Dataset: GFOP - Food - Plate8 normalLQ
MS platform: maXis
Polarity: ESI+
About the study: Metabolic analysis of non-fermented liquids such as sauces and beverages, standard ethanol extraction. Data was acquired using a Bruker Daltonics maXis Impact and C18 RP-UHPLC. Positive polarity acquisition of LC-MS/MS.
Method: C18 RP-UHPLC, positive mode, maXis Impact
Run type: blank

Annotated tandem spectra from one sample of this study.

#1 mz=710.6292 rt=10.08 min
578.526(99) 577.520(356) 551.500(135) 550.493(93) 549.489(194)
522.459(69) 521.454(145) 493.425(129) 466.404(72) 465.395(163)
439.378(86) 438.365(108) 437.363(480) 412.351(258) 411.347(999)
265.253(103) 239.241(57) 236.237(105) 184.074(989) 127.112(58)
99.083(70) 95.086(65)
Level 3: TG 40:1 | C43H80O6 | [M+NH4]+. Sum composition; the individual chains are not resolved.
Peaks:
- 577.520 = C37H69O4+
- 549.489 = C35H65O4+
- 521.454 = C33H61O4+
- 493.425 = C31H57O4+
- 465.395 = C29H53O4+
- 439.378 = C27H51O4+
- 437.363 = C27H49O4+
- 411.347 = C25H47O4+
- 265.253 = C18H33O+
- 236.237 = C16H30N+
- 127.112 = C8H15O+
- 95.086 = C7H11+

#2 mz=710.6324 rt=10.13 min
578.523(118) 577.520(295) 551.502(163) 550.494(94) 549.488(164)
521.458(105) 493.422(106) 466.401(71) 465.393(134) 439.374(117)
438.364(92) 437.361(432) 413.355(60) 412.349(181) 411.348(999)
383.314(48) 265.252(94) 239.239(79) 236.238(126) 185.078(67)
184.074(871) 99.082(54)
[M+NH4]+ of TG 40:1, C43H80O6 (rule-based lipid annotation). Sum composition; the individual chains are not resolved.
Peaks:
- 577.520 = C37H69O4+
- 551.502 = C35H67O4+
- 549.488 = C35H65O4+
- 521.458 = C33H61O4+
- 465.393 = C29H53O4+
- 437.361 = C27H49O4+
- 411.348 = C25H47O4+
- 383.314 = C23H43O4+
- 265.252 = C18H33O+
- 236.238 = C16H30N+

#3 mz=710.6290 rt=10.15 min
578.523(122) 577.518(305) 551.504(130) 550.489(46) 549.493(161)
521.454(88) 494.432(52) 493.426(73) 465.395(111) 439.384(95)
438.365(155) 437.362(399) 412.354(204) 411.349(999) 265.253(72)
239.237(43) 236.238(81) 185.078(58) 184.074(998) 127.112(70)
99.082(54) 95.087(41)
triacylglycerol; TG 40:1; C43H80O6; [M+NH4]+.
Peaks:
- 577.518 = C37H69O4+
- 551.504 = C35H67O4+
- 521.454 = C33H61O4+
- 493.426 = C31H57O4+
- 465.395 = C29H53O4+
- 437.362 = C27H49O4+
- 411.349 = C25H47O4+
- 265.253 = C18H33O+
- 239.237 = C16H31O+
- 236.238 = C16H30N+
- 127.112 = C8H15O+

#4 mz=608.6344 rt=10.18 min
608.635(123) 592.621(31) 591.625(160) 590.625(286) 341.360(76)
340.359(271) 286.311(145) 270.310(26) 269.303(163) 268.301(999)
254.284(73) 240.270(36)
C40H82NO2+; most likely C40H81NO2 as [M+H]+. No structure assigned. (p = 0.97).
Possible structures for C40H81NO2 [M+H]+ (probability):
- N-[(2S,3R)-3-hydroxyoctadecan-2-yl]docosanamide, CCCCCCCCCCCCCCCCCCCCCC(=O)NC(C)C(O)CCCCCCCCCCCCCCC, p=0.22
- CCCCCCCCCCCCCCCCCCCCCC(=O)NC(CO)CCCCCCCCCCCCCCCC (in silico), p=0.03
- not listed, p=0.75
Peaks:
- 608.635 = C40H82NO2+ (precursor)
- 590.625 = C40H80NO+ (H2O lost)
- 340.359 = C22H46NO+
- 286.311 = C18H40NO+
- 268.301 = C18H38N+
- 254.284 = C17H36N+

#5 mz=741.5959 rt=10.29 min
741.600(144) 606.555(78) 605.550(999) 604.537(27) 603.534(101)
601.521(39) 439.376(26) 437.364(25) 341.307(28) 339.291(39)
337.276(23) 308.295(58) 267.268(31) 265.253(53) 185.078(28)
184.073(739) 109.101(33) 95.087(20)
No confident match or formula.

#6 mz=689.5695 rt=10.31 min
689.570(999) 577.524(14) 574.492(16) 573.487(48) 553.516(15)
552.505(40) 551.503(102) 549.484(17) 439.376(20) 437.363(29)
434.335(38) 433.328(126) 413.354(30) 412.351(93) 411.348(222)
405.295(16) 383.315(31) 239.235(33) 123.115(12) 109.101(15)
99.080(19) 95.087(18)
C41H78NaO6+; most likely C41H78O6 as [M+Na]+. No structure assigned. Class: Glycerolipids. (p = 0.96).
Peaks:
- 689.570 = C41H78NaO6+ (precursor)
- 573.487 = C35H66NaO4+
- 553.516 = C35H69O4+
- 549.484 = C33H66NaO4+
- 439.376 = C25H52NaO4+
- 437.363 = C27H49O4+
- 433.328 = C25H46NaO4+
- 411.348 = C25H47O4+
- 405.295 = C23H42NaO4+
- 109.101 = C8H13+
- 99.080 = C6H11O+

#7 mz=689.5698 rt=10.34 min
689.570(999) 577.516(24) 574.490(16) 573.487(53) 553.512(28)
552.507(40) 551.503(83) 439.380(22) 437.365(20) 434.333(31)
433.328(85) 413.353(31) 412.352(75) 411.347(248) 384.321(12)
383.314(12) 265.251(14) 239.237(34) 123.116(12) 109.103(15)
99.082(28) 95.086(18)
C41H78NaO6+; most likely C41H78O6 as [M+Na]+. No structure assigned. Class: Glycerolipids. (p = 0.96).
Peaks:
- 689.570 = C41H78NaO6+ (precursor)
- 573.487 = C35H66NaO4+
- 439.380 = C27H51O4+
- 437.365 = C27H49O4+
- 433.328 = C25H46NaO4+
- 411.347 = C25H47O4+
- 265.251 = C16H34NaO+
- 239.237 = C16H31O+
- 123.116 = C9H15+
- 95.086 = C7H11+

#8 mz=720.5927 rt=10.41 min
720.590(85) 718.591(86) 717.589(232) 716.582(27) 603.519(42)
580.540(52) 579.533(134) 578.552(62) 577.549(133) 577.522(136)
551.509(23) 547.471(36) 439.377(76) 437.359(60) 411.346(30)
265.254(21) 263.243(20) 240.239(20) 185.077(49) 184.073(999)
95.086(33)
Level 3: PC O-32:0 | C40H82NO7P | [M+H]+. Sum composition; the individual chains are not resolved.
Peaks:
- 720.590 = C40H83NO7P+ (precursor)
- 579.533 = C37H71O4+
- 439.377 = C27H51O4+

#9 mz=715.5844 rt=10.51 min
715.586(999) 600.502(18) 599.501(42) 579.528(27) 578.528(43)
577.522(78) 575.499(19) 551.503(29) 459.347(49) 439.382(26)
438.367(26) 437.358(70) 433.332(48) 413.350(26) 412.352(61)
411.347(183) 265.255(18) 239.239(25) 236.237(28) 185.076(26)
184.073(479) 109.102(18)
Unknown.

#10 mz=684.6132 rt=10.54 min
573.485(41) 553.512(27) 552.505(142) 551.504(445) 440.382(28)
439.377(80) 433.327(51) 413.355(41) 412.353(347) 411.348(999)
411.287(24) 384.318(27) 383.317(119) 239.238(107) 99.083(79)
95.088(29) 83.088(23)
triacylglycerol; TG 38:0; C41H78O6; [M+NH4]+.
Peaks:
- 551.504 = C35H67O4+
- 439.377 = C27H51O4+
- 411.348 = C25H47O4+
- 383.317 = C23H43O4+
- 239.238 = C16H31O+

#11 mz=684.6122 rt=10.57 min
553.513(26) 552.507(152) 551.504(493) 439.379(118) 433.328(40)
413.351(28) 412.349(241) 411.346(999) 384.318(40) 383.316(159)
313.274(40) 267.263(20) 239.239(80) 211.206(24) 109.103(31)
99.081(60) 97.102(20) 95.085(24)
Level 3: TG 38:0 | C41H78O6 | [M+NH4]+. Sum composition; the individual chains are not resolved.
Peaks:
- 551.504 = C35H67O4+
- 439.379 = C27H51O4+
- 411.346 = C25H47O4+
- 383.316 = C23H43O4+
- 313.274 = C19H37O3+
- 99.081 = C6H11O+

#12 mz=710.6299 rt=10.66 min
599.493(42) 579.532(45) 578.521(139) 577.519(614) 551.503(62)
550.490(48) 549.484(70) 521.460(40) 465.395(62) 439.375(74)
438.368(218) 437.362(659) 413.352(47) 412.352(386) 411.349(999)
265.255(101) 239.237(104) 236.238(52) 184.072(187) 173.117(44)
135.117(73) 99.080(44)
[M+NH4]+ of TG 40:1, C43H80O6 (rule-based lipid annotation). Only the total of carbons and double bonds is known.
Peaks:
- 579.532 = C37H71O4+
- 577.519 = C37H69O4+
- 551.503 = C35H67O4+
- 465.395 = C29H53O4+
- 437.362 = C27H49O4+
- 411.349 = C25H47O4+
- 239.237 = C16H31O+
- 236.238 = C16H30N+
- 173.117 = C9H17O3+
- 135.117 = C10H15+
- 99.080 = C6H11O+

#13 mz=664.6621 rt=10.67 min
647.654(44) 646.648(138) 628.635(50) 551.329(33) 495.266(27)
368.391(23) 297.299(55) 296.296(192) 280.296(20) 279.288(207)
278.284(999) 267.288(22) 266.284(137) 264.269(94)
C43H86NO3+; most likely C43H85NO3 as [M+H]+. No structure assigned. Class: Sphingolipids. (p = 0.96).
Peaks:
- 646.648 = C43H84NO2+ (H2O lost)
- 296.296 = C19H38NO+
- 278.284 = C19H36N+
- 266.284 = C18H36N+
- 264.269 = C18H34N+

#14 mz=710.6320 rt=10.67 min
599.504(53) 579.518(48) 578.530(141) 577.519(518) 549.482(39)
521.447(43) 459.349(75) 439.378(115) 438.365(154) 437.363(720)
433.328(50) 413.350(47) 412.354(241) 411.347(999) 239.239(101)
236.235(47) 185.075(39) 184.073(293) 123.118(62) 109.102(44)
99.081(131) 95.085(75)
triacylglycerol; TG 40:1; C43H80O6; [M+NH4]+. Only the total of carbons and double bonds is known.
Peaks:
- 578.530 = C40H68NO+
- 577.519 = C37H69O4+
- 439.378 = C27H51O4+
- 437.363 = C27H49O4+
- 411.347 = C25H47O4+
- 109.102 = C8H13+
- 99.081 = C6H11O+
- 95.085 = C7H11+

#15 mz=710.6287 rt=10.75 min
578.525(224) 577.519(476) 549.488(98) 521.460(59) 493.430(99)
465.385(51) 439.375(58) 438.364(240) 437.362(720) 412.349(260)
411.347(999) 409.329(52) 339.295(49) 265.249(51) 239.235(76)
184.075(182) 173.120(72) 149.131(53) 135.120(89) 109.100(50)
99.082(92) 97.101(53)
[M+NH4]+ of TG 40:1, C43H80O6 (rule-based lipid annotation). Sum composition; the individual chains are not resolved.
Peaks:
- 577.519 = C37H69O4+
- 549.488 = C35H65O4+
- 437.362 = C27H49O4+
- 411.347 = C25H47O4+
- 409.329 = C25H45O4+
- 97.101 = C7H13+

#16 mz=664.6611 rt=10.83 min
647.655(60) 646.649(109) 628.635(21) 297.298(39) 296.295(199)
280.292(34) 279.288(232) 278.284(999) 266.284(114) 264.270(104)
C43H86NO3+; most likely C43H85NO3 as [M+H]+. No structure assigned. Class: Sphingolipids. (p = 0.96).
Peaks:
- 646.649 = C43H84NO2+ (H2O lost)
- 296.295 = C19H38NO+
- 278.284 = C19H36N+
- 266.284 = C18H36N+
- 264.270 = C18H34N+

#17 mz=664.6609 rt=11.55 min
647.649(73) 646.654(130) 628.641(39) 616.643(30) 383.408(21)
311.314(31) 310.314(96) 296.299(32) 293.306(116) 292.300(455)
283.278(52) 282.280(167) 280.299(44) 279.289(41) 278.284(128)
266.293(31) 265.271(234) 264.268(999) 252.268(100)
Lipid: Cer 43:1;O2 (C43H85NO3, [M+H]+).
Peaks:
- 292.300 = C20H38N+
- 282.280 = C18H36NO+
- 280.299 = C19H38N+
- 278.284 = C19H36N+
- 264.268 = C18H34N+
- 252.268 = C17H34N+

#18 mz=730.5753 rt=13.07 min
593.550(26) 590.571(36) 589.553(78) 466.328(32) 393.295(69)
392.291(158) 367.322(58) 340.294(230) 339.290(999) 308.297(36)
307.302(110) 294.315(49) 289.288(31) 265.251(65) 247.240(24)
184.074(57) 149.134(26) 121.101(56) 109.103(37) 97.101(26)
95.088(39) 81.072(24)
Composition C41H81NO7P+; not identified further. Class: Glycerophospholipids. (p = 0.99).
Peaks:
- 589.553 = C39H73O3+
- 392.291 = C20H43NO4P+
- 367.322 = C23H43O3+
- 339.290 = C21H39O3+
- 294.315 = C20H40N+
- 121.101 = C9H13+

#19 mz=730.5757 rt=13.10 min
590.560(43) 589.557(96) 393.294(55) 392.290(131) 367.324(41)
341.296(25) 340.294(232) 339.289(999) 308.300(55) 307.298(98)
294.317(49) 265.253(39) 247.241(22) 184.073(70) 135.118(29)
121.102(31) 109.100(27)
Composition C41H81NO7P+; not identified further. Class: Glycerophospholipids. (p = 0.99).
Peaks:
- 589.557 = C39H73O3+
- 392.290 = C24H40O4+•
- 339.289 = C21H39O3+
- 307.298 = C21H39O+
- 294.317 = C20H40N+

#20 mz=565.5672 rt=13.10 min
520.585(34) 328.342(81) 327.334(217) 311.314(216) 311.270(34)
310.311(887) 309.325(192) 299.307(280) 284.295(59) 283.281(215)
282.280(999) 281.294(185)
C36H73N2O2+; most likely C36H72N2O2 as [M+H]+. No structure assigned. Class: Fatty Acyls. (p = 0.99).
Possible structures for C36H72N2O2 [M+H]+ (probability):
- N-[2-(hexadecanoylamino)ethyl]octadecanamide, CCCCCCCCCCCCCCCCCC(=O)NCCNC(=O)CCCCCCCCCCCCCCC, p=0.62
- not listed, p=0.38
Peaks:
- 310.311 = C20H40NO+
- 309.325 = C20H41N2+
- 299.307 = C18H39N2O+
- 284.295 = C18H38NO+
- 282.280 = C18H36NO+
- 281.294 = C18H37N2+

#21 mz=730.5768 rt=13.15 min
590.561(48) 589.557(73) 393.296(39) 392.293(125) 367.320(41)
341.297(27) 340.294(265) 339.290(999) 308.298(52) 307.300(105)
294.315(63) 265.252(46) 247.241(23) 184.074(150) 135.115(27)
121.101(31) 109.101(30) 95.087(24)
Composition C41H81NO7P+; not identified further. Class: Glycerophospholipids. (p = 0.99).
Peaks:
- 590.561 = C35H77NO3P+
- 589.557 = C39H73O3+
- 367.320 = C23H43O3+
- 339.290 = C21H39O3+
- 307.300 = C21H39O+
- 294.315 = C20H40N+
- 265.252 = C18H33O+
